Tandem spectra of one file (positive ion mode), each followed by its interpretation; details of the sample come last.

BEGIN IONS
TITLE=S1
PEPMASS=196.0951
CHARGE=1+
83.0479 53 C5H7O+ (C5H7NO2 lost)
84.0795 43 C5H10N+ (C5H4O3 lost)
94.0630 100 C6H8N+ (C4H6O3 lost)
96.0424 999 C5H6NO+ (C5H8O2 lost)
97.0465 83
101.0593 40
103.0522 22
108.0468 21
110.0596 29
120.0786 35
121.0740 22
124.0766 33
126.0530 28
133.0505 52
133.0752 30
134.0568 22
134.0905 21
135.0882 34
136.0767 24
138.0510 21
148.0735 139 C9H10NO+ (CH4O2 lost)
149.1042 27
150.0887 41 C9H12NO+ (CH2O2 lost)
152.0683 33
168.0861 29
194.0783 36
194.1181 29
196.0956 98 precursor
END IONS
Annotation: Composition C10H14NO3+; not identified further. Estimated probability 1.00. Retention 25 s.

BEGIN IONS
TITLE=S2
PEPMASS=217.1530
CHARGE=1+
70.0649 245 C4H8N+ (C6H13NO3 lost)
72.0796 999 C4H10N+ (C6H11NO3 lost)
73.0831 75
74.0596 65 C3H8NO+ (C7H13NO2 lost)
82.0629 57
84.0432 70 C4H6NO+ (C6H15NO2 lost)
84.0785 232
86.0945 282 C5H12N+ (C5H9NO3 lost)
94.0633 46 C6H8N+ (C4H13NO3 lost)
95.0704 37
98.0937 33
100.0737 68 C5H10NO+ (C5H11NO2 lost)
102.0519 51
103.0496 46 C3H7N2O2+ (C7H14O lost)
110.0231 38
110.0661 66
116.0680 242
118.0852 74 C5H12NO2+ (C5H9NO lost)
129.1001 40 C6H13N2O+ (C4H8O2 lost)
130.0491 36
132.0994 82 C6H14NO2+ (C4H7NO lost)
134.0606 51
137.0437 64
138.0890 41 C8H12NO+ (C2H9NO2 lost)
146.0924 86
152.0683 63
154.0623 41
154.1188 38
171.0916 46
172.1338 50
173.0634 35
173.1294 54
198.1168 39
198.1462 60
203.0568 38
215.1391 94
END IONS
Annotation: Likely formula C10H20N2O3 ([M+H]+, ion C10H21N2O3+). Class: Carboxylic acids and derivatives. Estimated probability 0.93. Retention 26 s.

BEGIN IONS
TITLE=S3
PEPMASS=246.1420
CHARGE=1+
84.0428 28
86.0949 26
100.0741 30
103.0525 112 C8H7+ (C2H13N3O4 lost)
107.0475 32
110.0222 31
113.1054 34
120.0787 999
121.0814 83
131.0474 32
141.1004 46 C7H13N2O+ (C3H7NO3 lost)
149.0579 21
166.0847 137 C9H12NO2+ (CH8N2O2 lost)
END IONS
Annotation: Likely formula C10H19N3O4 ([M+H]+, ion C10H20N3O4+). Class: Carboxylic acids and derivatives. Estimated probability 0.93. Retention 29 s.
Chance of each structure for C10H19N3O4 [M+H]+: Asn-Leu, CC(C)CC(NC(=O)C(N)CC(N)=O)C(=O)O: 0.27; something else: 0.73

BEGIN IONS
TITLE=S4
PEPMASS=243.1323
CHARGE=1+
84.0793 20
100.0736 45 C5H10NO+ (C6H9NO3 lost)
103.0524 108 C8H7+ (C3H12N2O4 lost)
107.0467 26
110.0222 24
120.0786 999
121.0819 125
127.0476 44 C5H7N2O2+ (C6H12O2 lost)
131.0466 35
141.0998 40
149.0591 23
166.0838 129 C9H12NO2+ (C2H7NO2 lost)
241.1536 52
END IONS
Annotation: Composition C11H19N2O4+; not identified further. Class: Carboxylic acids and derivatives. Estimated probability 0.99. Retention 31 s.

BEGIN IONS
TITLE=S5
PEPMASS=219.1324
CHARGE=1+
60.0427 62 C2H6NO+ (C7H13NO3 lost)
70.0653 46 C4H8N+ (C5H11NO4 lost)
72.0790 239 C4H10N+ (C5H9NO4 lost)
73.0839 69
80.0477 51 C5H6N+ (C4H13NO4 lost)
81.0320 53 C5H5O+ (C4H14N2O3 lost)
84.0803 83 C5H10N+ (C4H9NO4 lost)
86.0947 999 C5H12N+ (C4H7NO4 lost)
87.0991 78
90.0524 103
95.0587 78 C5H7N2+ (C4H12O4 lost)
98.0205 129
98.0594 48 C5H8NO+ (C4H11NO3 lost)
110.0664 59
112.1120 71 C7H14N+ (C2H5NO4 lost)
116.0698 48 C5H10NO2+ (C4H9NO2 lost)
118.0845 62 C5H12NO2+ (C4H7NO2 lost)
119.0567 57
120.0798 129
124.0742 329 C7H10NO+ (C2H9NO3 lost)
125.0726 53
128.1053 111 C7H14NO+ (C2H5NO3 lost)
130.0623 186
132.0419 195
132.0993 400 C6H14NO2+ (C3H5NO2 lost)
144.0775 96
146.0895 49
158.0595 124
160.0702 66
161.0780 76 C7H13O4+ (C2H6N2 lost)
172.0791 47
173.1270 80 C8H17N2O2+ (CH2O2 lost)
174.0557 59
174.0918 68
184.0954 67 C9H14NO3+ (H2O + NH3 lost)
217.0914 117
END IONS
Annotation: Likely formula C9H18N2O4 ([M+H]+, ion C9H19N2O4+). Class: Carboxylic acids and derivatives. Estimated probability 0.93. Retention 34 s.

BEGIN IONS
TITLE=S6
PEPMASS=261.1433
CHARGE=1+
83.0588 97 C4H7N2+ (C7H14O5 lost)
84.0429 999 C4H6NO+ (C7H15NO4 lost)
84.0791 77 C5H10N+ (C6H11NO5 lost)
85.0481 36
86.0947 849 C5H12N+ (C6H9NO5 lost)
87.0992 32
101.0687 46 C4H9N2O+ (C7H12O4 lost)
102.0530 208 C4H8NO2+ (C7H13NO3 lost)
110.0688 40
119.0475 39
120.0778 119
122.0691 56
123.0414 49
129.0630 180
129.1002 48 C6H13N2O+ (C5H8O4 lost)
130.0486 28
130.0841 28
132.0408 30
132.0992 250
136.0736 37
143.1152 115 C7H15N2O+ (C4H6O4 lost)
144.0454 28
152.0717 30
152.1032 32
160.0840 107
163.0855 33
165.0969 32
183.0674 30
186.0909 47
187.0900 31
196.0752 33
196.1409 51
197.1270 355 C10H17N2O2+ (CH2O2 + H2O lost)
216.0805 32
242.1501 90
243.1308 50 C11H19N2O4+ (H2O lost)
END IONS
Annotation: Likely formula C11H20N2O5 ([M+H]+, ion C11H21N2O5+). Class: Carboxylic acids and derivatives. Estimated probability 0.95. Retention 35 s.
Chance of each structure for C11H20N2O5 [M+H]+: Glu-Leu, CC(C)CC(NC(=O)C(N)CCC(=O)O)C(=O)O: 0.50; glutamylisoleucine, CCC(C)C(NC(=O)C(N)CCC(=O)O)C(=O)O: 0.04; something else: 0.46

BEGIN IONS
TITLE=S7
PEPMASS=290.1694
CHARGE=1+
70.0636 134 C4H8N+
74.0601 130 C3H8NO+
84.0794 386 C5H10N+
86.0954 999 C5H12N+
98.0957 142 C6H12N+ (C6H12N2O5 lost)
101.0585 142 C5H9O2+ (C7H15N3O3 lost)
110.0685 220
113.0690 165 C5H9N2O+ (C7H15NO4 lost)
116.0679 153
120.0800 176
126.0530 204 C6H8NO2+ (C6H16N2O3 lost)
126.0894 261 C7H12NO+ (C5H12N2O4 lost)
128.0675 107
128.1060 158 C7H14NO+ (C5H10N2O4 lost)
129.1006 361 C6H13N2O+ (C6H11NO4 lost)
130.0607 107
131.0792 239 C5H11N2O2+ (C7H13NO3 lost)
132.1012 154 C6H14NO2+ (C6H10N2O3 lost)
136.0765 146
143.1169 507 C7H15N2O+ (C5H9NO4 lost)
144.0996 310 C7H14NO2+ (C5H10N2O3 lost)
146.0618 127
146.0903 195 C5H12N3O2+ (C7H12O3 lost)
150.0562 112
158.0614 124
159.0885 193
172.1049 138 C7H14N3O2+ (C5H10O3 lost)
173.1261 665 C8H17N2O2+ (C4H7NO3 lost)
176.0718 106
178.0955 148 C9H12N3O+ (C3H12O4 lost)
180.0646 157 C9H10NO3+ (C3H14N2O2 lost)
189.1207 126 C8H17N2O3+ (C4H7NO2 lost)
190.0958 513 C10H12N3O+ (C2H12O4 lost)
191.1156 269 C11H15N2O+ (CH9NO4 lost)
270.1417 107
288.1269 109
END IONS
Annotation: Likely formula C12H23N3O5 ([M+H]+, ion C12H24N3O5+). Estimated probability 0.99. Retention 38 s.
Chance of each structure for C12H23N3O5 [M+H]+: Thr-Gly-Ile, CCC(C)C(NC(=O)CNC(=O)C(N)C(C)O)C(=O)O: 0.06; Ala-Ser-Ile, CCC(C)C(NC(=O)C(CO)NC(=O)C(C)N)C(=O)O: 0.05; Ser-Ala-Ile, CCC(C)C(NC(=O)C(C)NC(=O)C(N)CO)C(=O)O: 0.03; something else: 0.86

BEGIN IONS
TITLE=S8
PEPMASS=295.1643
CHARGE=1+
81.0463 94
83.0582 78 C4H7N2+
84.0435 127 C4H6NO+
84.0801 215 C5H10N+
86.0926 88
101.0575 175 C5H9O2+ (C10H14N2O2 lost)
107.0488 104 C7H7O+ (C8H16N2O3 lost)
110.0694 204
120.0776 378
123.0891 163 C7H11N2+ (C8H12O4 lost)
124.0800 96
125.0670 114
129.0995 137
130.0841 150 C6H12NO2+ (C9H11NO2 lost)
136.0730 203 C8H10NO+ (C7H13NO3 lost)
147.1118 89 C6H15N2O2+ (C9H8O2 lost)
148.0727 118
149.1047 999 C9H13N2+ (C6H10O4 lost)
150.1073 87
151.0861 78 C8H11N2O+ (C7H12O3 lost)
161.1053 117 C10H13N2+ (C5H10O4 lost)
162.0876 89
166.0842 103 C9H12NO2+ (C6H11NO2 lost)
177.1013 242 C10H13N2O+ (C5H10O3 lost)
178.0819 71
179.0815 122
193.0960 98 C10H13N2O2+ (C5H10O2 lost)
195.1110 503 C10H15N2O2+ (C5H8O2 lost)
197.0350 82
197.1292 75
223.1453 72
249.1563 89 C14H21N2O2+ (CH2O2 lost)
251.1374 113 C13H19N2O3+ (C2H4O lost)
279.1342 72
293.1476 214
295.1636 713 precursor
END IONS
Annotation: Ion formula probably C15H23N2O4+. Estimated probability 0.54. Retention 47 s.

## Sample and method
Species: Homo sapiens
Mass spectrometer: maXis
Sample: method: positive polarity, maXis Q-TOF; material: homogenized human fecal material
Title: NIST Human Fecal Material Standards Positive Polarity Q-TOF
